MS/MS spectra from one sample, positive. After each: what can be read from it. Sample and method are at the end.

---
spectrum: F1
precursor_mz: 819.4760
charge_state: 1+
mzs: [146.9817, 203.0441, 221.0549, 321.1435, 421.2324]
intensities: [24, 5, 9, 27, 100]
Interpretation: Ion formula C36H78NaO14P2+; adduct and structure open. (p = 0.99). RT = 6.1 min.
Peaks: 221.0549: C6H15NaO5P+ | 321.1435: C12H27NaO6P+ | 421.2324: C18H39NaO7P+

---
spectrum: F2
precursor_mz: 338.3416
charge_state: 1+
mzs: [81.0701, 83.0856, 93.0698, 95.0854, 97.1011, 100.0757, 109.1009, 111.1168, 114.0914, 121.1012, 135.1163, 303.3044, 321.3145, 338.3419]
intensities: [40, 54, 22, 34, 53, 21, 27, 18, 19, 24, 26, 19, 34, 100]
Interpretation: Ion formula C22H44NO+; adduct and structure open. (p = 1.00). RT = 7.6 min.
Peaks: 81.0701: C6H9+ | 83.0856: C6H11+ | 93.0698: C7H9+ | 95.0854: C7H11+ | 97.1011: C7H13+ | 100.0757: C5H10NO+ | 109.1009: C8H13+ | 111.1168: C8H15+ | 114.0914: C6H12NO+ | 121.1012: C9H13+ | 135.1163: C10H15+ | 303.3044: C22H39+ | 321.3145: C22H41O+ | 338.3419: C22H44NO+ (precursor)

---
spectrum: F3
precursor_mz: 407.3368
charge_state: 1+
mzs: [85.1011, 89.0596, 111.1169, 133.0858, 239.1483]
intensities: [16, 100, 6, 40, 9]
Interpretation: Ion formula C22H47O6+; adduct and structure open. (p = 1.00). RT = 6.6 min.
Peaks: 85.1011: C6H13+ | 111.1169: C8H15+ | 239.1483: C10H23O6+

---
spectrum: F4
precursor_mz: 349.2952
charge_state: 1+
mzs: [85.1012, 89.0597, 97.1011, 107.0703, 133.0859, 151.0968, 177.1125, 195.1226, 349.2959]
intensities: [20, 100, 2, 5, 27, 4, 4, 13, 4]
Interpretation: Ion formula C19H41O5+; adduct and structure open. Class: Organooxygen compounds. (p = 1.00). RT = 6.3 min.
Peaks: 85.1012: C6H13+ | 107.0703: C4H11O3+ | 151.0968: C6H15O4+ | 195.1226: C8H19O5+ | 349.2959: C19H41O5+ (precursor)

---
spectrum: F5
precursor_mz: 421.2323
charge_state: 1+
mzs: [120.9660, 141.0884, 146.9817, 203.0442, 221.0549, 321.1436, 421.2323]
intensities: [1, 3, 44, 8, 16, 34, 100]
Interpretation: Ion formula C18H39NaO7P+; adduct and structure open. (p = 1.00). RT = 6.1 min.
Peaks: 141.0884: C6H14NaO2+ | 146.9817: C2H5NaO4P+ | 203.0442: C6H13NaO4P+ | 221.0549: C6H15NaO5P+ | 321.1436: C12H27NaO6P+ | 421.2323: C18H39NaO7P+ (precursor)

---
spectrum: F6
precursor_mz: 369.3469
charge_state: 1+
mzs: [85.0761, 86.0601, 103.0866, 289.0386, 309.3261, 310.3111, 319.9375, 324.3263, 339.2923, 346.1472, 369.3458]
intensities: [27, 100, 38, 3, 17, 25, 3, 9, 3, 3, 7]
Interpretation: Ion C22H45N2O2+, likely [M+H]+ of C22H44N2O2; structure open. (p = 0.98). RT = 7.3 min.
Peaks: 85.0761: C4H9N2+ | 86.0601: C4H8NO+ | 103.0866: C4H11N2O+ | 309.3261: C20H41N2+ | 310.3111: C20H40NO+ | 324.3263: C21H42NO+ | 369.3458: C22H45N2O2+ (precursor)
Candidates for C22H44N2O2 [M+H]+, with the chance of each: CCCCCCCCCCCCCCCCCC(=O)NCCNC(C)=O (in silico) (0.17) | not listed (0.83)

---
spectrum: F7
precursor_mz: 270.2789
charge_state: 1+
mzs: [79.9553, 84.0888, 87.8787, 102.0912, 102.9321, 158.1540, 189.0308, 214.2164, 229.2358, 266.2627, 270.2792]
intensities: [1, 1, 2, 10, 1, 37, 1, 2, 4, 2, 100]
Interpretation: Ion C17H36NO+, likely [M+H]+ of C17H35NO; structure open. (p = 0.95). RT = 6.6 min.
Peaks: 102.0912: C5H12NO+ | 158.1540: C9H20NO+ | 214.2164: C13H28NO+ | 270.2792: C17H36NO+ (precursor)
Candidates for C17H35NO [M+H]+, with the chance of each: N-octylnonanamide, CCCCCCCCNC(=O)CCCCCCCC (0.14) | N-(2-ethylhexyl)-3,5,5-trimethylhexanamide, CCCCC(CC)CNC(=O)CC(C)CC(C)(C)C (0.09) | 7-methyl-N-octyloctanamide, CCCCCCCCNC(=O)CCCCCC(C)C (0.06) | not listed (0.71)

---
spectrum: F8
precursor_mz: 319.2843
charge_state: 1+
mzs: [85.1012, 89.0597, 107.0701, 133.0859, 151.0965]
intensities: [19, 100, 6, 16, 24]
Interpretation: Ion formula C18H39O4+; adduct and structure open. Class: Organooxygen compounds. (p = 0.99). RT = 6.6 min.
Peaks: 85.1012: C6H13+ | 107.0701: C4H11O3+ | 151.0965: C6H15O4+

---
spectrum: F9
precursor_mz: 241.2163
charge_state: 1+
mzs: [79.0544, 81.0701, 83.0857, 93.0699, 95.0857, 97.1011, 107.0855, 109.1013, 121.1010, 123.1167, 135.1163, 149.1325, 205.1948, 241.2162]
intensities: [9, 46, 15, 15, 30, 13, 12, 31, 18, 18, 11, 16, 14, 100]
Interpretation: Ion formula C15H29O2+; adduct and structure open. (p = 1.00). RT = 5.9 min.
Peaks: 79.0544: C6H7+ | 81.0701: C6H9+ | 83.0857: C6H11+ | 93.0699: C7H9+ | 95.0857: C7H11+ | 97.1011: C7H13+ | 107.0855: C8H11+ | 109.1013: C8H13+ | 121.1010: C9H13+ | 123.1167: C9H15+ | 205.1948: C15H25+ | 241.2162: C15H29O2+ (precursor)

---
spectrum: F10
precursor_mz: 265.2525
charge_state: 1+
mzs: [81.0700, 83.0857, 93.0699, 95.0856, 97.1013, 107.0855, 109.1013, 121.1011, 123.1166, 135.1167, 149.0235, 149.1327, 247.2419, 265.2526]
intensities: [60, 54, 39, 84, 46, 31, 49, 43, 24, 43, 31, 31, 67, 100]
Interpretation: Ion formula C18H33O+; adduct and structure open. (p = 1.00). RT = 6.4 min.
Peaks: 81.0700: C6H9+ | 83.0857: C6H11+ | 93.0699: C7H9+ | 95.0856: C7H11+ | 97.1013: C7H13+ | 107.0855: C8H11+ | 109.1013: C8H13+ | 121.1011: C9H13+ | 123.1166: C9H15+ | 135.1167: C10H15+ | 149.1327: C11H17+ | 247.2419: C18H31+ | 265.2526: C18H33O+ (precursor)

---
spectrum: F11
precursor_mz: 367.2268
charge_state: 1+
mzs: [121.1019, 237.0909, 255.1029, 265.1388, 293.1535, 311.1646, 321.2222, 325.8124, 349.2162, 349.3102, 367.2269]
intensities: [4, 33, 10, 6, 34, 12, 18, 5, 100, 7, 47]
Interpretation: Ion formula C24H31O3+; adduct and structure open. (p = 0.99). RT = 7.7 min.
Peaks: 121.1019: C9H13+ | 237.0909: C16H13O2+ | 293.1535: C20H21O2+ | 311.1646: C20H23O3+ | 321.2222: C23H29O+ | 349.2162: C24H29O2+ | 367.2269: C24H31O3+ (precursor)

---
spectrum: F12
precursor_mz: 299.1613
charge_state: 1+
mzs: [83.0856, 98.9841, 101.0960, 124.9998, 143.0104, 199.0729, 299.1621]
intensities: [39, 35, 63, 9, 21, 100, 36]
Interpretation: C12H27O6P, [M+H]+: Bis(2-butoxyethyl) hydrogen phosphate or an isomer (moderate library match). CCCCOCCOP(=O)(O)OCCOCCCC. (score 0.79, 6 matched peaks). RT = 6.1 min.
Peaks: 83.0856: C6H11+ | 98.9841: H4O4P+ | 101.0960: C6H13O+ | 143.0104: C2H8O5P+ | 199.0729: C6H16O5P+ | 299.1621: C12H28O6P+ (precursor)

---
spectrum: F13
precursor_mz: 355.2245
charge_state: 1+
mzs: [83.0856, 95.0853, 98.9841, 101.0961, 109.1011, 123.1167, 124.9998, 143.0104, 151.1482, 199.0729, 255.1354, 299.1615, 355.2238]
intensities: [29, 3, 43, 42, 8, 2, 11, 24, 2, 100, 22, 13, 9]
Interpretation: Ion C16H36O6P+, likely [M+H]+ of C16H35O6P; structure open. (p = 0.98). RT = 6.0 min.
Peaks: 83.0856: C6H11+ | 98.9841: H4O4P+ | 101.0961: C6H13O+ | 109.1011: C8H13+ | 124.9998: C2H6O4P+ | 143.0104: C2H8O5P+ | 199.0729: C6H16O5P+ | 255.1354: C10H24O5P+ | 299.1615: C12H28O6P+ | 355.2238: C16H36O6P+ (precursor)
Candidates for C16H35O6P [M+H]+, with the chance of each: CCCCOCCOP(=O)(OCCCC)OCCOCCCC (in silico) (0.22) | not listed (0.78)

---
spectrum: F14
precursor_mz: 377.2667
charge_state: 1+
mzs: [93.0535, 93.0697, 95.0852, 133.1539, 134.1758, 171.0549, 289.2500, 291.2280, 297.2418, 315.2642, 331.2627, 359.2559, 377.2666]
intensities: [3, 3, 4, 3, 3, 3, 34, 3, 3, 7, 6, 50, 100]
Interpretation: Ion C21H38NaO4+, likely [M+Na]+ of C21H38O4; structure open. (p = 0.96). RT = 6.0 min.
Peaks: 93.0697: C7H9+ | 95.0852: C7H11+ | 289.2500: C18H34NaO+ | 297.2418: C18H33O3+ | 359.2559: C21H36NaO3+ | 377.2666: C21H38NaO4+ (precursor)
Candidates for C21H38O4 [M+Na]+, with the chance of each: Rioprostil, CCCCC(C)(O)CC=CC1C(O)CC(=O)C1CCCCCCCO (0.12) | CCCCC(CC)CC(C)=CC1(CC)CC(CC)C(CC(=O)O)OO1 (0.06) | not listed (0.82)

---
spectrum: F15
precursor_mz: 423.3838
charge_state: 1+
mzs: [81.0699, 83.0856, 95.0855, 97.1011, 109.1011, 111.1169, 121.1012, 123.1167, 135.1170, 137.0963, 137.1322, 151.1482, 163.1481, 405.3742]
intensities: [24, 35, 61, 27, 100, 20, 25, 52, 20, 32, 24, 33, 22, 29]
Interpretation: Best ion formula, uncertain: C27H51O3+. (p = 0.81). RT = 8.0 min.
Peaks: 81.0699: C6H9+ | 83.0856: C6H11+ | 95.0855: C7H11+ | 97.1011: C7H13+ | 109.1011: C8H13+ | 111.1169: C8H15+ | 121.1012: C9H13+ | 123.1167: C9H15+ | 135.1170: C10H15+ | 137.0963: C9H13O+ | 137.1322: C10H17+ | 151.1482: C11H19+ | 163.1481: C12H19+ | 405.3742: C27H49O2+

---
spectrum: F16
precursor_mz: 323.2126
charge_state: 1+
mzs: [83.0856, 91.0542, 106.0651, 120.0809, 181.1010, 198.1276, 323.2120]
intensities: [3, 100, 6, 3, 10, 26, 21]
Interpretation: Ion C21H27N2O+, likely [M+H]+ of C21H26N2O; structure open. (p = 0.99). RT = 5.9 min.
Peaks: 91.0542: C7H7+ | 106.0651: C7H8N+ | 181.1010: C14H13+ | 198.1276: C14H16N+ | 323.2120: C21H27N2O+ (precursor)
Candidates for C21H26N2O [M+H]+, with the chance of each: 3-Cyclohexyl-1,1-dibenzylurea, O=C(NC1CCCCC1)N(Cc1ccccc1)Cc1ccccc1 (0.35) | not listed (0.65)

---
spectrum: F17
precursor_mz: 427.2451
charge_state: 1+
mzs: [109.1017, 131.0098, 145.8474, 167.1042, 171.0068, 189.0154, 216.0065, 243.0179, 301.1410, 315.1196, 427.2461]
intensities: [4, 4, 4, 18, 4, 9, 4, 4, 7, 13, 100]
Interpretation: Ion C24H36NaO5+, likely [M+Na]+ of C24H36O5; structure open. Class: Benzene and substituted derivatives. (p = 0.96). RT = 7.2 min.
Peaks: 109.1017: C8H13+ | 131.0098: C6H4NaO2+ | 167.1042: C8H16NaO2+ | 189.0154: C8H6NaO4+ | 301.1410: C16H22NaO4+ | 315.1196: C16H20NaO5+ | 427.2461: C24H36NaO5+ (precursor)
Candidates for C24H36O5 [M+Na]+, with the chance of each: CCCCC(CC)COC(=O)c1ccccc1C(=O)OCC(CC)CCC(C)=O (in silico) (0.08) | 2-O-octanoyl 1-O-octyl benzene-1,2-dicarboxylate, CCCCCCCCOC(=O)c1ccccc1C(=O)OC(=O)CCCCCCC (0.05) | not listed (0.87)

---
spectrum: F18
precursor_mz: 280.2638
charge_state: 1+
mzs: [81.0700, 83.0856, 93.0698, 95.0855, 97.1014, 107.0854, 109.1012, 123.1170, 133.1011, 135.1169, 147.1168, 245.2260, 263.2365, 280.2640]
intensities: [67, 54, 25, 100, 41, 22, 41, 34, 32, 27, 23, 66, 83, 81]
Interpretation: Ion formula C18H34NO+; adduct and structure open. Class: Fatty Acyls. (p = 0.99). RT = 6.7 min.
Peaks: 81.0700: C6H9+ | 83.0856: C6H11+ | 93.0698: C7H9+ | 95.0855: C7H11+ | 97.1014: C7H13+ | 107.0854: C8H11+ | 109.1012: C8H13+ | 123.1170: C9H15+ | 133.1011: C10H13+ | 135.1169: C10H15+ | 147.1168: C11H15+ | 245.2260: C18H29+ | 263.2365: C18H31O+ | 280.2640: C18H34NO+ (precursor)

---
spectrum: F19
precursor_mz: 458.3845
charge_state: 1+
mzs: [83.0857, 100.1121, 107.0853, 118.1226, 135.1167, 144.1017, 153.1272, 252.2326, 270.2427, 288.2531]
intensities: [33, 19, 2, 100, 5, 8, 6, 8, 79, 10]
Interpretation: Ion formula C26H52NO5+; adduct and structure open. (p = 1.00). RT = 6.8 min.
Peaks: 83.0857: C6H11+ | 100.1121: C6H14N+ | 118.1226: C6H16NO+ | 135.1167: C10H15+ | 144.1017: C7H14NO2+ | 153.1272: C10H17O+ | 252.2326: C16H30NO+ | 270.2427: C16H32NO2+ | 288.2531: C16H34NO3+

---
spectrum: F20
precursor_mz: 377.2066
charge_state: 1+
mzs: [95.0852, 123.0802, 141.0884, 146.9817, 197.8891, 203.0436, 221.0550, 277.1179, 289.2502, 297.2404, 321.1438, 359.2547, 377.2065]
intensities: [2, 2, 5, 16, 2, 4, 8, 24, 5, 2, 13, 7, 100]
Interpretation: Ion C16H35NaO6P+, likely [M+Na]+ of C16H35O6P; structure open. (p = 0.97). RT = 6.0 min.
Peaks: 95.0852: C7H11+ | 123.0802: C8H11O+ | 141.0884: C6H14NaO2+ | 146.9817: C2H5NaO4P+ | 203.0436: C6H13NaO4P+ | 221.0550: C6H15NaO5P+ | 277.1179: C10H23NaO5P+ | 297.2404: C16H34NaO3+ | 321.1438: C12H27NaO6P+ | 377.2065: C16H35NaO6P+ (precursor)
Candidates for C16H35O6P [M+Na]+, with the chance of each: CCCCOCCOP(=O)(OCCCC)OCCOCCCC (in silico) (0.22) | not listed (0.78)

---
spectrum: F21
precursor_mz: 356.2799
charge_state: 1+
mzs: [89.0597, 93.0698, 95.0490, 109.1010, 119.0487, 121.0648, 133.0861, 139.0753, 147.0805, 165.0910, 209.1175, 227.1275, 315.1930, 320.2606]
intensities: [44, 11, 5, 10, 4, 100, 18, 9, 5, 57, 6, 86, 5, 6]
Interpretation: Ion C20H38NO4+, likely [M+NH4]+ of C20H34O4; structure open. (p = 0.95). RT = 6.0 min.
Peaks: 93.0698: C7H9+ | 95.0490: C6H7O+ | 109.1010: C8H13+ | 119.0487: C8H7O+ | 121.0648: C8H9O+ | 139.0753: C8H11O2+ | 147.0805: C10H11O+ | 165.0910: C10H13O2+ | 227.1275: C12H19O4+
Candidates for C20H34O4 [M+NH4]+, with the chance of each: CC(C)(C)CC(C)(C)c1ccc(OCCOCCOCCO)cc1 (0.49) | not listed (0.51)

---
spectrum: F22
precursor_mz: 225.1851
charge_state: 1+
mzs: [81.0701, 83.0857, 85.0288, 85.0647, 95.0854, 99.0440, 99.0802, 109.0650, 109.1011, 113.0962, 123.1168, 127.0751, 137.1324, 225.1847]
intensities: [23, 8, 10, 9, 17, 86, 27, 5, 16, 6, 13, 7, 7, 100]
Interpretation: Ion formula C14H25O2+; adduct and structure open. (p = 0.99). RT = 6.0 min.
Peaks: 81.0701: C6H9+ | 83.0857: C6H11+ | 85.0288: C4H5O2+ | 85.0647: C5H9O+ | 95.0854: C7H11+ | 99.0440: C5H7O2+ | 99.0802: C6H11O+ | 109.0650: C7H9O+ | 109.1011: C8H13+ | 113.0962: C7H13O+ | 123.1168: C9H15+ | 127.0751: C7H11O2+ | 137.1324: C10H17+ | 225.1847: C14H25O2+ (precursor)

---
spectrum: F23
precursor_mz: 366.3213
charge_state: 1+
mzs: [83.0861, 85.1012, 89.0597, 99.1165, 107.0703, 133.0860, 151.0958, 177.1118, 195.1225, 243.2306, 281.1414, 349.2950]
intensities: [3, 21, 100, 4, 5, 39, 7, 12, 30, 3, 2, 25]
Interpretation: Ion C19H44NO5+, likely [M+NH4]+ of C19H40O5; structure open. Class: Organooxygen compounds. (p = 0.99). RT = 6.3 min.
Peaks: 85.1012: C6H13+ | 99.1165: C7H15+ | 107.0703: C4H11O3+ | 151.0958: C6H15O4+ | 195.1225: C8H19O5+ | 349.2950: C19H41O5+
Candidates for C19H40O5 [M+NH4]+, with the chance of each: 2-[2-[2-(2-undecoxyethoxy)ethoxy]ethoxy]ethanol, CCCCCCCCCCCOCCOCCOCCOCCO (0.49) | not listed (0.51)

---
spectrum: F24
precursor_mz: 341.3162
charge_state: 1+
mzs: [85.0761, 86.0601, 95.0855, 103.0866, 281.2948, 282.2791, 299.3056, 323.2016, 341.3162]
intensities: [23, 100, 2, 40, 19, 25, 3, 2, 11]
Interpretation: Ion C20H41N2O2+, likely [M+H]+ of C20H40N2O2; structure open. (p = 0.99). RT = 6.6 min.
Peaks: 85.0761: C4H9N2+ | 86.0601: C4H8NO+ | 103.0866: C4H11N2O+ | 281.2948: C18H37N2+ | 282.2791: C18H36NO+ | 341.3162: C20H41N2O2+ (precursor)
Candidates for C20H40N2O2 [M+H]+, with the chance of each: CCCCCCCCCCCCCCCC(=O)NCCNC(C)=O (in silico) (0.20) | not listed (0.80)

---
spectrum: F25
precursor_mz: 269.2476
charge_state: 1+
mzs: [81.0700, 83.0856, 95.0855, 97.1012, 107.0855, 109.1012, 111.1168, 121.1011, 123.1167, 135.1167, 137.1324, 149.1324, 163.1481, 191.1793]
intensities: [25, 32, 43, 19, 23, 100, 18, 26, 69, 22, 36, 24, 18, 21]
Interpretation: Ion C17H33O2+, likely [M+H]+ of C17H32O2; structure open. (p = 0.83). RT = 6.2 min.
Peaks: 81.0700: C6H9+ | 83.0856: C6H11+ | 95.0855: C7H11+ | 97.1012: C7H13+ | 107.0855: C8H11+ | 109.1012: C8H13+ | 111.1168: C8H15+ | 121.1011: C9H13+ | 123.1167: C9H15+ | 135.1167: C10H15+ | 137.1324: C10H17+ | 191.1793: C14H23+

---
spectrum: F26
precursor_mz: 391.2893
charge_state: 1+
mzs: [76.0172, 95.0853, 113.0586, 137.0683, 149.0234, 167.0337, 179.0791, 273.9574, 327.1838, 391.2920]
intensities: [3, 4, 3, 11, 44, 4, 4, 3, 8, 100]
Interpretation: No annotation. RT = 6.0 min

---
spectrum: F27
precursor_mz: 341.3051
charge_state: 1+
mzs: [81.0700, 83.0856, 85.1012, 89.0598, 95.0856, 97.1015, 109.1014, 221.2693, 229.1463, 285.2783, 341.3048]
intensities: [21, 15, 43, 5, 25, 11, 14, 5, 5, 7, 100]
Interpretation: Ion formula C21H41O3+; adduct and structure open. (p = 1.00). RT = 7.8 min.
Peaks: 81.0700: C6H9+ | 83.0856: C6H11+ | 85.1012: C6H13+ | 95.0856: C7H11+ | 97.1015: C7H13+ | 109.1014: C8H13+ | 285.2783: C18H37O2+ | 341.3048: C21H41O3+ (precursor)

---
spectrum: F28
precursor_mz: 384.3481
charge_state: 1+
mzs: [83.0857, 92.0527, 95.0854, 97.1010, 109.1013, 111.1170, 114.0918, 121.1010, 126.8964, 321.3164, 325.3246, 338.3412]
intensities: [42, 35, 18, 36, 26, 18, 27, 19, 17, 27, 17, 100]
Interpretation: Ion C23H46NO3+, likely [M+H]+ of C23H45NO3; structure open. (p = 0.94). RT = 7.7 min.
Peaks: 83.0857: C6H11+ | 95.0854: C7H11+ | 97.1010: C7H13+ | 109.1013: C8H13+ | 111.1170: C8H15+ | 114.0918: C6H12NO+ | 121.1010: C9H13+ | 321.3164: C22H41O+ | 338.3412: C22H44NO+

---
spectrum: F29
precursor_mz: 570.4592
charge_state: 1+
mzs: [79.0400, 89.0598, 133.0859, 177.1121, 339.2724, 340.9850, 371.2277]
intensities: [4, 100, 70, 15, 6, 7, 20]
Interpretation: Ion C29H64NO9+, likely [M+NH4]+ of C29H60O9; structure open. (p = 0.95). RT = 6.8 min.
Peaks: 89.0598: C4H9O2+ | 133.0859: C6H13O3+ | 177.1121: C8H17O4+ | 371.2277: C16H35O9+
Candidates for C29H60O9 [M+NH4]+, with the chance of each: CCCCCCCCCCCC(C)OCCOCCOCCOCCOCCOCCOCCOCCO (0.26) | CCCCCCCCCCCCCOCCOCCOCCOCCOCCOCCOCCOCCO (0.14) | CCCCCCCCCCC(CC)OCCOCCOCCOCCOCCOCCOCCOCCO (in silico) (0.04) | CCCCCCC(CCCCCC)OCCOCCOCCOCCOCCOCCOCCOCCO (in silico) (0.03) | not listed (0.53)

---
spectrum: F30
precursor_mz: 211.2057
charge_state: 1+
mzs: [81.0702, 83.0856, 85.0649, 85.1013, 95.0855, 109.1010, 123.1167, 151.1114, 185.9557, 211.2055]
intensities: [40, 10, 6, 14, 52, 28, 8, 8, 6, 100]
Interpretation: Ion formula C14H27O+; adduct and structure open. (p = 1.00). RT = 6.0 min.
Peaks: 81.0702: C6H9+ | 83.0856: C6H11+ | 85.0649: C5H9O+ | 85.1013: C6H13+ | 95.0855: C7H11+ | 109.1010: C8H13+ | 123.1167: C9H15+ | 211.2055: C14H27O+ (precursor)

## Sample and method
MS platform: Q Exactive
Run type: blank
Dataset: Homechem LCMS data
MassIVE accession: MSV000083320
